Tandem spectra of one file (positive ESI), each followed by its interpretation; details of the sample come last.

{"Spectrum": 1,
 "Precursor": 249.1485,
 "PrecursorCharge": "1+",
 "ms2": [[231.1380, 294], [213.1274, 513, "C15H17O+ loss of 2 H2O"], [203.1429, 524, "C14H19O+ loss of CH2O2"], [203.1067, 225], [195.1166, 219], [189.0909, 201], [185.1323, 793, "C14H17+ loss of CH2O2 + H2O"], [185.0961, 232], [175.1481, 323], [175.1118, 231], [163.0753, 232], [161.0961, 604, "C11H13O+ loss of C4H8O2"], [157.1013, 359], [151.0753, 489, "C9H11O2+ loss of C6H10O"], [147.0806, 278], [143.0854, 422, "C11H11+"], [137.0597, 9999, "C8H9O2+"], [135.0803, 594, "C9H11O+"], [133.1010, 247], [125.0597, 522, "C7H9O2+"], [121.0649, 256], [119.0855, 537, "C9H11+"], [111.0440, 753, "C6H7O2+"], [109.0648, 813, "C7H9O+"], [107.0855, 2093, "C8H11+"], [105.0699, 1147, "C8H9+"], [95.0855, 468, "C7H11+"], [93.0699, 389], [91.0542, 400], [83.0858, 217], [83.0493, 234], [81.0700, 1472, "C6H9+"], [79.0544, 1050, "C6H7+"], [67.0546, 359], [55.0547, 224], [55.0182, 238]]}
-> Likely formula C15H20O3 ([M+H]+, ion C15H21O3+). (p = 0.79). Retention time: 260 s.

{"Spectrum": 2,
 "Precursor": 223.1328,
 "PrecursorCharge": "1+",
 "ms2": [[223.1327, 7997, "precursor"], [205.1221, 734, "C13H17O2+ loss of H2O"], [195.1378, 2495, "C12H19O2+ loss of CO"], [195.1170, 438], [181.1221, 9999, "C11H17O2+ loss of C2H2O"], [181.1014, 1170], [179.1429, 1130, "C12H19O+ loss of CO2"], [177.1273, 1017, "C12H17O+ loss of CH2O2"], [167.1430, 287], [167.0703, 4450, "C9H11O3+ loss of C4H8"], [163.1117, 745, "C11H15O+ loss of C2H4O2"], [159.1167, 388], [149.1324, 355], [149.0959, 415, "C10H13O+ loss of C3H6O2"], [145.1011, 340], [135.0802, 660, "C9H11O+ loss of C4H8O2"], [131.0854, 803, "C10H11+ loss of C3H8O3"], [125.0598, 512, "C7H9O2+ loss of C6H10O"], [123.0805, 324], [121.1010, 353], [121.0647, 3901, "C8H9O+"], [117.0697, 316], [109.0647, 913, "C7H9O+"], [107.0855, 731, "C8H11+"], [105.0698, 356], [99.0804, 780, "C6H11O+"], [97.0648, 1338, "C6H9O+"], [95.0855, 662, "C7H11+"], [95.0490, 406, "C6H7O+"], [93.0698, 890, "C7H9+"], [91.0542, 445, "C7H7+"], [81.0700, 927, "C6H9+"], [79.0544, 533, "C6H7+"], [71.0858, 1187, "C5H11+"], [69.0701, 366], [67.0546, 430, "C5H7+"]]}
-> Composition C13H19O3+; not identified further. (p = 1.00). Retention time: 270 s.

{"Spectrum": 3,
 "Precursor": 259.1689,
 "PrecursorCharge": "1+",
 "ms2": [[259.1692, 9999, "precursor"], [241.1585, 2678, "C17H21O+ loss of H2O"], [223.1479, 2702, "C17H19+ loss of 2 H2O"], [213.1634, 1186, "C16H21+ loss of CH2O2"], [213.1273, 895, "C15H17O+ loss of C2H6O"], [199.1480, 1808, "C15H19+ loss of C2H4O2"], [199.1114, 1008, "C14H15O+ loss of C3H8O"], [197.1324, 1021, "C15H17+ loss of C2H6O2"], [195.1167, 828, "C15H15+ loss of C2H8O2"], [185.1321, 641, "C14H17+ loss of C3H6O2"], [185.0960, 726, "C13H13O+ loss of C4H10O"], [181.1010, 1327, "C14H13+ loss of C3H10O2"], [175.1117, 832, "C12H15O+ loss of C5H8O"], [171.1169, 1565, "C13H15+ loss of C4H8O2"], [169.1012, 615, "C13H13+ loss of C4H10O2"], [161.0961, 616, "C11H13O+ loss of C6H10O"], [159.1167, 1348, "C12H15+"], [159.0805, 565, "C11H11O+"], [157.1012, 2350, "C12H13+"], [155.0854, 665, "C12H11+"], [147.0803, 612, "C10H11O+"], [145.1012, 2199, "C11H13+"], [143.0854, 1294, "C11H11+"], [133.1010, 926, "C10H13+"], [131.0855, 4231, "C10H11+"], [129.0697, 1433, "C10H9+"], [119.0855, 1033, "C9H11+"], [117.0698, 3017, "C9H9+"], [107.0855, 721, "C8H11+"], [105.0698, 1507, "C8H9+"], [95.0855, 763, "C7H11+"], [93.0699, 1114, "C7H9+"], [91.0542, 1863, "C7H7+"], [81.0699, 1254, "C6H9+"], [79.0544, 894, "C6H7+"], [67.0546, 841, "C5H7+"]]}
-> Composition C17H23O2+; not identified further. (p = 1.00). Retention time: 268 s.

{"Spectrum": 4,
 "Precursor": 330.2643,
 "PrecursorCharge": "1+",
 "ms2": [[312.2538, 2334, "C18H34NO3+ loss of H2O"], [294.2425, 6542, "C18H32NO2+ loss of 2 H2O"], [286.2159, 1723], [276.2315, 3481, "C18H30NO+ loss of 3 H2O"], [264.2325, 1764, "C17H30NO+ loss of CH6O3"], [221.1054, 1477], [178.0862, 2715], [176.1067, 1665, "C11H14NO+"], [153.0789, 1749, "C8H11NO2+•"], [134.0964, 9999, "C9H12N+"], [133.1011, 1393, "C10H13+"], [131.0855, 1363, "C10H11+"], [127.1116, 2597, "C8H15O+"], [122.0964, 4050, "C8H12N+"], [121.1011, 1319, "C9H13+"], [120.0807, 1617, "C8H10N+"], [119.0854, 1660, "C9H11+"], [117.0698, 1671, "C9H9+"], [109.1010, 2037, "C8H13+"], [107.0855, 1367, "C8H11+"], [105.0699, 3257, "C8H9+"], [95.0855, 2442, "C7H11+"], [94.0651, 3261, "C6H8N+"], [93.0700, 3137, "C7H9+"], [91.0543, 2583, "C7H7+"], [86.0964, 1752, "C5H12N+"], [84.0809, 1389, "C5H10N+"], [83.0856, 1278, "C6H11+"], [82.0652, 5019, "C5H8N+"], [81.0700, 2563, "C6H9+"], [79.0544, 2566, "C6H7+"], [70.0654, 2279, "C4H8N+"], [69.0702, 1317, "C5H9+"], [67.0546, 4204, "C5H7+"], [60.0448, 4199, "C2H6NO+"], [57.0704, 5034, "C4H9+"]]}
-> Likely formula C18H35NO4 ([M+H]+, ion C18H36NO4+). (p = 0.93). Retention time: 253 s.

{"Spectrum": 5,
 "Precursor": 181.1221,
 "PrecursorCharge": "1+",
 "ms2": [[181.1222, 9999, "precursor"], [166.0777, 163], [163.1117, 2040, "C11H15O+ loss of H2O"], [153.1273, 155, "C10H17O+ loss of CO"], [145.1011, 629, "C11H13+ loss of 2 H2O"], [139.0753, 489, "C8H11O2+ loss of C3H6"], [137.1324, 106, "C10H17+ loss of CO2"], [135.1167, 2651, "C10H15+ loss of CH2O2"], [135.0807, 96], [125.0597, 192, "C7H9O2+ loss of C4H8"], [123.0803, 220, "C8H11O+ loss of C3H6O"], [121.1011, 868, "C9H13+ loss of C2H4O2"], [121.0647, 184, "C8H9O+ loss of C3H8O"], [119.0855, 150, "C9H11+ loss of C2H6O2"], [117.0697, 57], [111.0442, 62, "C6H7O2+ loss of C5H10"], [109.1012, 126, "C8H13+ loss of C3H4O2"], [107.0855, 1293, "C8H11+ loss of C3H6O2"], [107.0491, 254, "C7H7O+ loss of C4H10O"], [105.0698, 61, "C8H9+ loss of C3H8O2"], [97.0648, 64, "C6H9O+ loss of C5H8O"], [95.0855, 749, "C7H11+ loss of C4H6O2"], [93.0699, 555, "C7H9+ loss of C4H8O2"], [91.0541, 87, "C7H7+ loss of C4H10O2"], [81.0700, 300, "C6H9+"], [79.0544, 188, "C6H7+"], [69.0702, 100, "C5H9+"], [67.0545, 90, "C5H7+"], [59.0496, 139, "C3H7O+"], [57.0703, 80, "C4H9+"]]}
-> C11H16O2, seen as [M+H]+. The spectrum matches Dihydroactinidiolide, CC1(C)CCCC2(C)OC(=O)C=C12 (MSI level 2). No standard was run, so an isomer is possible. Possibly an in-source product of scan 2. Retention time: 266 s.

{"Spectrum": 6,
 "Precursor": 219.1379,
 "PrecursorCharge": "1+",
 "ms2": [[219.1378, 9999, "precursor"], [201.1272, 1689, "C14H17O+ loss of H2O"], [201.0900, 198], [191.1429, 316, "C13H19O+ loss of CO"], [183.1167, 1675, "C14H15+ loss of 2 H2O"], [173.1324, 1025, "C13H17+ loss of CH2O2"], [173.0961, 1045, "C12H13O+ loss of C2H6O"], [163.0749, 201, "C10H11O2+ loss of C4H8"], [162.0674, 465, "C10H10O2+•"], [159.1168, 2929, "C12H15+ loss of C2H4O2"], [159.0806, 655, "C11H11O+ loss of C3H8O"], [157.1011, 922, "C12H13+ loss of C2H6O2"], [155.0855, 798, "C12H11+ loss of C2H8O2"], [145.1011, 1235, "C11H13+ loss of C3H6O2"], [145.0647, 202, "C10H9O+ loss of C4H10O"], [141.0697, 1030, "C11H9+ loss of C3H10O2"], [135.0803, 832, "C9H11O+ loss of C5H8O"], [133.1012, 240, "C10H13+ loss of C4H6O2"], [133.0647, 323, "C9H9O+ loss of C5H10O"], [131.0855, 1824, "C10H11+ loss of C4H8O2"], [129.0698, 565, "C10H9+ loss of C4H10O2"], [123.0803, 443, "C8H11O+ loss of C6H8O"], [121.1009, 206, "C9H13+ loss of C5H6O2"], [121.0648, 610, "C8H9O+ loss of C6H10O"], [119.0854, 816, "C9H11+"], [117.0698, 1330, "C9H9+"], [109.0646, 210, "C7H9O+"], [107.0855, 502, "C8H11+"], [107.0490, 252, "C7H7O+"], [105.0698, 1028, "C8H9+"], [95.0855, 277, "C7H11+"], [93.0698, 775, "C7H9+"], [91.0542, 2761, "C7H7+"], [81.0700, 638, "C6H9+"], [79.0544, 714, "C6H7+"], [67.0545, 681, "C5H7+"]]}
-> Composition C14H19O2+; not identified further. (p = 1.00). Retention time: 267 s.

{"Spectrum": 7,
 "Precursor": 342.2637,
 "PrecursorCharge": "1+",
 "ms2": [[324.2545, 2051], [306.2427, 3008, "C19H32NO2+ loss of 2 H2O"], [288.2322, 2304, "C19H30NO+ loss of 3 H2O"], [233.1898, 2893, "C16H25O+"], [217.1587, 2214], [199.1481, 1439], [193.1586, 9999, "C13H21O+"], [164.1068, 1791, "C10H14NO+"], [163.1117, 1294, "C11H15O+"], [146.0959, 1705, "C10H12N+"], [145.1011, 6630, "C11H13+"], [143.0854, 1572, "C11H11+"], [134.0963, 1528, "C9H12N+"], [133.1010, 2290, "C10H13+"], [131.0854, 1830, "C10H11+"], [127.1117, 5175, "C8H15O+"], [126.0217, 1278], [121.1011, 1243, "C9H13+"], [119.0855, 2196, "C9H11+"], [117.0699, 1703, "C9H9+"], [112.0757, 2607, "C6H10NO+"], [109.1012, 2254, "C8H13+"], [109.0648, 2291, "C7H9O+"], [107.0855, 1867, "C8H11+"], [105.0699, 3972, "C8H9+"], [96.0807, 1860, "C6H10N+"], [95.0855, 1942, "C7H11+"], [94.0651, 2839, "C6H8N+"], [93.0699, 2678, "C7H9+"], [91.0542, 2182, "C7H7+"], [82.0653, 3911, "C5H8N+"], [81.0700, 2925, "C6H9+"], [79.0544, 1974, "C6H7+"], [67.0546, 3078, "C5H7+"], [62.0604, 1935, "C2H8NO+"], [57.0703, 8881, "C4H9+"]]}
-> Composition C19H36NO4+; not identified further. (p = 0.99). Retention time: 265 s.

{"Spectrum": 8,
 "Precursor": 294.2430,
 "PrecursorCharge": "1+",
 "ms2": [[294.2425, 6762, "precursor"], [276.2324, 1411, "C18H30NO+ loss of H2O"], [276.1978, 2191], [234.1853, 3601, "C15H24NO+ loss of C3H8O"], [216.1746, 1038, "C15H22N+ loss of C3H10O2"], [192.1015, 720], [134.0964, 749], [133.1015, 551, "C10H13+"], [131.0853, 615, "C10H11+"], [126.0220, 5146], [122.0967, 1019], [120.0808, 1053], [119.0853, 584, "C9H11+"], [117.0699, 732, "C9H9+"], [109.1013, 867, "C8H13+"], [107.0855, 726, "C8H11+"], [105.0699, 9999, "C8H9+"], [105.0334, 1064, "C7H5O+"], [95.0855, 2362, "C7H11+"], [95.0492, 548, "C6H7O+"], [94.0651, 904], [93.0698, 1714, "C7H9+"], [91.0542, 914, "C7H7+"], [86.0967, 583], [84.0810, 888], [83.0855, 1069, "C6H11+"], [82.0653, 1963], [81.0702, 1255, "C6H9+"], [79.0545, 854, "C6H7+"], [72.0809, 649], [70.0655, 785], [69.0702, 702, "C5H9+"], [67.0547, 1299, "C5H7+"], [60.0449, 772], [57.0704, 1389, "C4H9+"], [55.0546, 567, "C4H7+"]]}
-> Composition C18H32NO2+; not identified further. (p = 0.99). Retention time: 254 s.

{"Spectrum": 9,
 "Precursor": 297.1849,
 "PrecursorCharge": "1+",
 "ms2": [[297.1848, 9999, "precursor"], [279.1742, 2551, "C20H23O+ loss of H2O"], [261.1636, 1402, "C20H21+ loss of 2 H2O"], [251.1795, 1283, "C19H23+ loss of CH2O2"], [237.1638, 1362, "C18H21+ loss of C2H4O2"], [223.1483, 593, "C17H19+ loss of C3H6O2"], [223.1118, 612, "C16H15O+ loss of C4H10O"], [213.1274, 993, "C15H17O+ loss of C5H8O"], [209.1324, 1047, "C16H17+ loss of C4H8O2"], [199.1113, 803, "C14H15O+ loss of C6H10O"], [197.1327, 749, "C15H17+"], [195.1167, 1648, "C15H15+"], [185.1326, 579, "C14H17+"], [185.0956, 577, "C13H13O+"], [183.1167, 1500, "C14H15+"], [181.1012, 1427, "C14H13+"], [171.1168, 654, "C13H15+"], [169.1010, 1758, "C13H13+"], [167.0855, 914, "C13H11+"], [157.1010, 961, "C12H13+"], [155.0854, 1236, "C12H11+"], [145.1010, 778, "C11H13+"], [143.0856, 1027, "C11H11+"], [141.0697, 853, "C11H9+"], [131.0855, 931, "C10H11+"], [129.0696, 821, "C10H9+"], [119.0854, 570, "C9H11+"], [117.0699, 666, "C9H9+"], [105.0700, 1344, "C8H9+"], [95.0855, 852, "C7H11+"], [93.0699, 967, "C7H9+"], [91.0541, 766, "C7H7+"], [81.0700, 1124, "C6H9+"], [79.0544, 774, "C6H7+"], [69.0702, 604, "C5H9+"], [67.0546, 850, "C5H7+"]]}
-> Composition C20H25O2+; not identified further. (p = 1.00). Retention time: 264 s.

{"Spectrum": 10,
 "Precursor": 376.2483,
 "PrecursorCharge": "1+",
 "ms2": [[376.2533, 8127], [358.2422, 6566], [316.2270, 9040, "C20H30NO2+ loss of C2H4O2"], [185.1325, 2648, "C14H17+"], [171.1170, 3315, "C13H15+"], [169.1018, 2508, "C13H13+"], [159.1169, 2727, "C12H15+"], [157.1013, 3489, "C12H13+"], [149.0961, 3192, "C10H13O+"], [145.1012, 4110, "C11H13+"], [143.0854, 5097, "C11H11+"], [133.1012, 4562, "C10H13+"], [131.0856, 6697, "C10H11+"], [129.0699, 4618, "C10H9+"], [126.0219, 3279], [121.1012, 3862, "C9H13+"], [119.0855, 5967, "C9H11+"], [117.0700, 4724, "C9H9+"], [109.0647, 3811, "C7H9O+"], [108.0808, 3503, "C7H10N+"], [107.0855, 6090, "C8H11+"], [107.0490, 3105, "C7H7O+"], [105.0699, 9634, "C8H9+"], [97.0647, 2748, "C6H9O+"], [96.0808, 2801, "C6H10N+"], [95.0855, 4469, "C7H11+"], [95.0491, 2549, "C6H7O+"], [93.0699, 9999, "C7H9+"], [91.0542, 6396, "C7H7+"], [86.0964, 2956, "C5H12N+"], [81.0700, 7495, "C6H9+"], [79.0544, 7211, "C6H7+"], [69.0702, 4745, "C5H9+"], [67.0545, 5683, "C5H7+"], [62.0604, 4410, "C2H8NO+"], [60.0449, 2856, "C2H6NO+"]]}
-> Composition C22H34NO4+; not identified further. (p = 0.99). Retention time: 267 s.

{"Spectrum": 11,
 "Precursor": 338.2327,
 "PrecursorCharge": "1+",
 "ms2": [[338.2346, 1731, "precursor"], [321.2074, 309], [320.2559, 654], [320.2221, 9999, "C19H30NO3+ loss of H2O"], [302.2120, 492, "C19H28NO2+ loss of 2 H2O"], [295.1901, 730, "C17H27O4+ loss of C2H5N"], [292.2267, 2352, "C18H30NO2+ loss of CH2O2"], [277.1797, 2085, "C17H25O3+ loss of C2H7NO"], [276.1962, 422, "C17H26NO2+ loss of C2H6O2"], [274.2164, 450, "C18H28NO+ loss of CH2O2 + H2O"], [264.2323, 1214, "C17H30NO+ loss of C2H2O3"], [249.1849, 476, "C16H25O2+ loss of C3H7NO2"], [231.1737, 511, "C16H23O+"], [203.1802, 481, "C15H23+"], [175.1113, 323], [161.0959, 376], [147.1166, 465, "C11H15+"], [140.0705, 484, "C7H10NO2+"], [137.0597, 5165, "C8H9O2+"], [135.1170, 334], [135.0803, 322], [131.0853, 436, "C10H11+"], [121.1010, 395], [119.0853, 310], [111.0441, 846, "C6H7O2+"], [109.1011, 317], [107.0854, 386], [105.0699, 904, "C8H9+"], [95.0855, 595, "C7H11+"], [93.0698, 405, "C7H9+"], [91.0542, 291], [83.0491, 305], [81.0700, 802, "C6H9+"], [70.0655, 297], [67.0544, 371], [62.0605, 3401, "C2H8NO+"]]}
-> Likely formula C19H31NO4 ([M+H]+, ion C19H32NO4+). (p = 0.75). Retention time: 260 s.

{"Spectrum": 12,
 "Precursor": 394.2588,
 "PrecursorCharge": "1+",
 "ms2": [[394.2579, 4511, "precursor"], [376.2510, 3266], [316.2271, 4621, "C20H30NO2+ loss of C2H6O3"], [171.1170, 2120, "C13H15+"], [157.1011, 2636, "C12H13+"], [149.0960, 2097, "C10H13O+"], [147.0802, 1963, "C10H11O+"], [145.1010, 2573, "C11H13+"], [143.0853, 2871, "C11H11+"], [133.1009, 2790, "C10H13+"], [133.0645, 1981, "C9H9O+"], [131.0853, 5580, "C10H11+"], [129.0697, 2920, "C10H9+"], [121.1011, 2047, "C9H13+"], [121.0645, 2705, "C8H9O+"], [120.0808, 2110, "C8H10N+"], [119.0856, 2971, "C9H11+"], [117.0697, 4924, "C9H9+"], [109.0649, 3601, "C7H9O+"], [107.0855, 2842, "C8H11+"], [105.0699, 9999, "C8H9+"], [97.0647, 1954, "C6H9O+"], [95.0856, 3449, "C7H11+"], [93.0698, 5214, "C7H9+"], [91.0542, 5737, "C7H7+"], [86.0964, 2780, "C5H12N+"], [81.0700, 5468, "C6H9+"], [79.0543, 5346, "C6H7+"], [72.0809, 2055, "C4H10N+"], [72.0448, 2661, "C3H6NO+"], [70.0654, 2365, "C4H8N+"], [69.0701, 3908, "C5H9+"], [67.0546, 4614, "C5H7+"], [62.0604, 4494, "C2H8NO+"], [60.0812, 7079, "C3H10N+"], [58.0656, 2248, "C3H8N+"]]}
-> Composition C22H36NO5+; not identified further. (p = 0.99). Retention time: 264 s.

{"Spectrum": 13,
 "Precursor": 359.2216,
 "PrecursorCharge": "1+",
 "ms2": [[359.2204, 9999, "precursor"], [341.2104, 5073, "C22H29O3+ loss of H2O"], [329.0651, 3271], [323.2001, 2768, "C22H27O2+ loss of 2 H2O"], [189.1274, 3261, "C13H17O+"], [183.1167, 2289, "C14H15+"], [171.1167, 2688, "C13H15+"], [169.1011, 2527, "C13H13+"], [161.0960, 2636, "C11H13O+"], [159.0806, 2231, "C11H11O+"], [157.1011, 3149, "C12H13+"], [149.0961, 3952, "C10H13O+"], [147.1169, 2370, "C11H15+"], [147.0805, 3347, "C10H11O+"], [145.1011, 4438, "C11H13+"], [143.0854, 3906, "C11H11+"], [135.0804, 3291, "C9H11O+"], [133.1010, 3642, "C10H13+"], [133.0648, 2419, "C9H9O+"], [131.0855, 5995, "C10H11+"], [129.0697, 3559, "C10H9+"], [121.1010, 2697, "C9H13+"], [119.0855, 4807, "C9H11+"], [117.0698, 4938, "C9H9+"], [109.0648, 7572, "C7H9O+"], [107.0855, 4350, "C8H11+"], [107.0491, 3852, "C7H7O+"], [105.0699, 6806, "C8H9+"], [97.0647, 2617, "C6H9O+"], [95.0854, 3852, "C7H11+"], [95.0491, 2408, "C6H7O+"], [93.0699, 6762, "C7H9+"], [91.0542, 5375, "C7H7+"], [81.0700, 8476, "C6H9+"], [79.0544, 5834, "C6H7+"], [67.0546, 4638, "C5H7+"]]}
-> Likely formula C22H30O4 ([M+H]+, ion C22H31O4+). (p = 0.90). Retention time: 268 s.
Possible structures for C22H30O4 [M+H]+ (probability): Canrenoic acid, CC12CCC(=O)C=C1C=CC1C2CCC2(C)C1CCC2(O)CCC(=O)O: 0.19; other: 0.81

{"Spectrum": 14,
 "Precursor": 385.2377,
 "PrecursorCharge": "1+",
 "ms2": [[385.2360, 9999, "precursor"], [367.2271, 3403, "C24H31O3+ loss of H2O"], [339.1955, 2705, "C22H27O3+ loss of C2H6O"], [321.1855, 3257, "C22H25O2+ loss of C2H8O2"], [279.1758, 2303], [249.1669, 3344], [233.1514, 5961], [185.0963, 2370, "C13H13O+"], [181.1002, 2287, "C14H13+"], [169.1013, 3330, "C13H13+"], [167.0855, 2536, "C13H11+"], [165.0884, 3679], [155.0854, 2226, "C12H11+"], [147.0805, 3103, "C10H11O+"], [145.1011, 3601, "C11H13+"], [143.0857, 4201, "C11H11+"], [135.0803, 3257, "C9H11O+"], [133.1013, 2751, "C10H13+"], [131.0855, 3989, "C10H11+"], [129.0700, 4043, "C10H9+"], [126.0217, 2251], [119.0855, 3974, "C9H11+"], [117.0696, 3203, "C9H9+"], [109.0648, 4475, "C7H9O+"], [107.0854, 4108, "C8H11+"], [107.0492, 4216, "C7H7O+"], [105.0699, 6596, "C8H9+"], [101.0234, 2546, "C4H5O3+"], [95.0855, 3757, "C7H11+"], [95.0492, 3081, "C6H7O+"], [93.0699, 4641, "C7H9+"], [91.0543, 4621, "C7H7+"], [81.0700, 5351, "C6H9+"], [79.0545, 4504, "C6H7+"], [69.0703, 2237, "C5H9+"], [67.0546, 3049, "C5H7+"]]}
-> Composition C24H33O4+; not identified further. (p = 1.00). Retention time: 267 s.

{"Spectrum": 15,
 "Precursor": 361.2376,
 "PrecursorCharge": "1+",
 "ms2": [[361.2381, 9999, "precursor"], [343.2258, 5580, "C22H31O3+ loss of H2O"], [325.2167, 4199, "C22H29O2+ loss of 2 H2O"], [297.1850, 5068, "C20H25O2+ loss of C2H8O2"], [279.1741, 3227, "C20H23O+ loss of C2H10O3"], [183.1167, 3532, "C14H15+"], [171.1170, 3921, "C13H15+"], [157.1012, 3776, "C12H13+"], [151.1118, 3498, "C10H15O+"], [147.1169, 3525, "C11H15+"], [145.1012, 5219, "C11H13+"], [143.0857, 3784, "C11H11+"], [135.0802, 3696, "C9H11O+"], [133.1011, 4104, "C10H13+"], [131.0856, 6425, "C10H11+"], [129.0699, 3447, "C10H9+"], [126.0219, 3318], [121.1011, 3381, "C9H13+"], [121.0646, 3335, "C8H9O+"], [119.0854, 6410, "C9H11+"], [117.0699, 4824, "C9H9+"], [109.1011, 3340, "C8H13+"], [109.0648, 4416, "C7H9O+"], [107.0855, 4504, "C8H11+"], [107.0490, 5126, "C7H7O+"], [105.0699, 7997, "C8H9+"], [99.0804, 3149, "C6H11O+"], [97.0648, 3374, "C6H9O+"], [95.0855, 5878, "C7H11+"], [95.0494, 3401, "C6H7O+"], [93.0699, 6830, "C7H9+"], [91.0542, 6533, "C7H7+"], [81.0700, 8349, "C6H9+"], [79.0544, 6049, "C6H7+"], [69.0702, 4301, "C5H9+"], [67.0546, 4460, "C5H7+"]]}
-> Composition C22H33O4+; not identified further. (p = 1.00). Retention time: 261 s.

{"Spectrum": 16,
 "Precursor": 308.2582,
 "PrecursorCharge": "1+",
 "ms2": [[308.2583, 9999, "precursor"], [290.2478, 1291, "C19H32NO+ loss of H2O"], [260.2375, 304, "C18H30N+ loss of CH4O2"], [181.1584, 629, "C12H21O+"], [177.1641, 313, "C13H21+"], [147.1172, 280, "C11H15+"], [145.1012, 424, "C11H13+"], [133.1011, 439, "C10H13+"], [131.0855, 397, "C10H11+"], [121.1012, 357, "C9H13+"], [119.0855, 513, "C9H11+"], [112.0757, 1311, "C6H10NO+"], [110.0601, 1015, "C6H8NO+"], [109.1013, 378, "C8H13+"], [109.0649, 296, "C7H9O+"], [108.0808, 288, "C7H10N+"], [107.0855, 882, "C8H11+"], [105.0699, 662, "C8H9+"], [97.1012, 1159, "C7H13+"], [95.0855, 682, "C7H11+"], [95.0492, 302, "C6H7O+"], [94.0652, 1404, "C6H8N+"], [93.0699, 1338, "C7H9+"], [91.0542, 613, "C7H7+"], [86.0601, 286, "C4H8NO+"], [83.0856, 837, "C6H11+"], [82.0653, 3559, "C5H8N+"], [81.0700, 1134, "C6H9+"], [80.0497, 678, "C5H6N+"], [79.0544, 486, "C6H7+"], [71.0858, 272, "C5H11+"], [69.0702, 862, "C5H9+"], [67.0546, 623, "C5H7+"], [60.0448, 881, "C2H6NO+"], [57.0704, 538, "C4H9+"], [55.0548, 592, "C4H7+"]]}
-> Composition C19H34NO2+; not identified further. (p = 0.99). Retention time: 255 s.

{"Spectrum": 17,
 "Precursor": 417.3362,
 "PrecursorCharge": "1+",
 "ms2": [[417.3361, 4397, "precursor"], [399.3257, 9999, "C27H43O2+ loss of H2O"], [381.3151, 3025, "C27H41O+ loss of 2 H2O"], [305.2478, 971, "C20H33O2+"], [291.2309, 729, "C19H31O2+"], [255.2106, 1495, "C19H27+"], [253.1949, 1485], [241.1955, 945, "C18H25+"], [227.1792, 1512, "C17H23+"], [213.1636, 1870, "C16H21+"], [201.1634, 1030, "C15H21+"], [199.1481, 1731, "C15H19+"], [187.1483, 1019, "C14H19+"], [185.1325, 940, "C14H17+"], [173.1324, 1863, "C13H17+"], [171.1166, 1221, "C13H15+"], [161.1325, 1664, "C12H17+"], [159.1168, 3391, "C12H15+"], [157.1010, 751, "C12H13+"], [149.1323, 953, "C11H17+"], [147.1167, 2301, "C11H15+"], [145.1012, 4221, "C11H13+"], [135.1167, 1330, "C10H15+"], [133.1011, 2074, "C10H13+"], [131.0854, 839, "C10H11+"], [123.1168, 902, "C9H15+"], [121.1011, 1586, "C9H13+"], [119.0856, 1805, "C9H11+"], [109.1012, 3010, "C8H13+"], [107.0855, 3017, "C8H11+"], [105.0699, 1369, "C8H9+"], [95.0855, 2096, "C7H11+"], [93.0699, 1465, "C7H9+"], [81.0700, 2007, "C6H9+"], [69.0702, 767, "C5H9+"], [67.0546, 1334, "C5H7+"]]}
-> Composition C27H45O3+; not identified further. (p = 1.00). Retention time: 272 s.

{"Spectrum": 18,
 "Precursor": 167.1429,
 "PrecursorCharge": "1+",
 "ms2": [[167.1430, 9999, "precursor"], [165.0699, 195], [152.0616, 323], [149.1325, 8075, "C11H17+ loss of H2O"], [149.0966, 193], [149.0598, 334], [126.0218, 465], [125.0962, 601, "C8H13O+ loss of C3H6"], [123.1167, 1068, "C9H15+ loss of C2H4O"], [121.1012, 2229, "C9H13+ loss of C2H6O"], [121.0841, 325], [121.0648, 1081], [111.0804, 1737, "C7H11O+ loss of C4H8"], [109.1012, 1926, "C8H13+ loss of C3H6O"], [107.0855, 3425, "C8H11+ loss of C3H8O"], [107.0491, 1474], [97.1012, 798, "C7H13+ loss of C4H6O"], [97.0648, 1506, "C6H9O+ loss of C5H10"], [95.0855, 2419, "C7H11+ loss of C4H8O"], [95.0490, 202], [93.0699, 3672, "C7H9+ loss of C4H10O"], [91.0543, 257, "C7H7+ loss of C4H12O"], [85.0649, 685, "C5H9O+ loss of C6H10"], [83.0856, 4201, "C6H11+ loss of C5H8O"], [83.0493, 604, "C5H7O+ loss of C6H12"], [81.0700, 2636, "C6H9+ loss of C5H10O"], [79.0544, 1186, "C6H7+ loss of C5H12O"], [71.0494, 1222, "C4H7O+ loss of C7H12"], [69.0702, 4668, "C5H9+ loss of C6H10O"], [69.0342, 171, "C4H5O+ loss of C7H14"], [67.0546, 1509, "C5H7+"], [57.0704, 440, "C4H9+"], [57.0340, 1203, "C3H5O+"], [55.0547, 1633, "C4H7+"], [55.0183, 252, "C3H3O+"]]}
-> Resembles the [M+H-2H2O]+ spectrum of 12-Hydroxy lauric acid (O=C(O)CCCCCCCCCCCO, m/z 181.1587); the precursor differs by -CH2. Ion formula C11H19O+. The scaffold is a hypothesis. Retention time: 257 s.

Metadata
Source given for the study: environmental samples
Instrument: Q Exactive
Method: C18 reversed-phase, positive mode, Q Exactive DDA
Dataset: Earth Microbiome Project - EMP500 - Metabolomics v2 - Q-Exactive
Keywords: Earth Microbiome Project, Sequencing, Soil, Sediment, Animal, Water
